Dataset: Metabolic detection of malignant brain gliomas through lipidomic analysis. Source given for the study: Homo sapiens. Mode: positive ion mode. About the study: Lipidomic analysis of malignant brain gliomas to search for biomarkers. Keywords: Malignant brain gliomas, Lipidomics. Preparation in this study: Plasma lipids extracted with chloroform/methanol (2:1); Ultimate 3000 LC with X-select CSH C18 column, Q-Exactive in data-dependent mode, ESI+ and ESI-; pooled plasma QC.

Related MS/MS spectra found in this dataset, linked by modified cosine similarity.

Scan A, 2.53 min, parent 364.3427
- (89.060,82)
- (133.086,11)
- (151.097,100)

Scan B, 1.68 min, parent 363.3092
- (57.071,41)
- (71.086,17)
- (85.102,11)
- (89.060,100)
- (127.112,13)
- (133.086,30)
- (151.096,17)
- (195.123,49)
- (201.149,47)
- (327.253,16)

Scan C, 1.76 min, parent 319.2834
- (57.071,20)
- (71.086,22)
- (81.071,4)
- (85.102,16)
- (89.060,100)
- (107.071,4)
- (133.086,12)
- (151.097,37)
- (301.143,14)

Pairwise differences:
C to B: +44.026, +C2H4O
C to A: +45.059, +C2H7N

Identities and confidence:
B: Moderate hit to 3,6,9,12-Tetraoxatetracosan-1-ol, CCCCCCCCCCCCOCCOCCOCCOCCO; C20H42O5 as [M+H]+. The formula is firmer than the structure. Branching and double-bond position are not determined by this spectrum.
C: Neutral formula C18H38O4 ([M+H]+); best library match Triethylene Glycol Monododecyl Ether, SMILES CCCCCCCCCCCCOCCOCCOCCO. Chain isomers are possible.
A: Likely formula C20H42O4 ([M+NH4]+, ion C20H46NO4+).
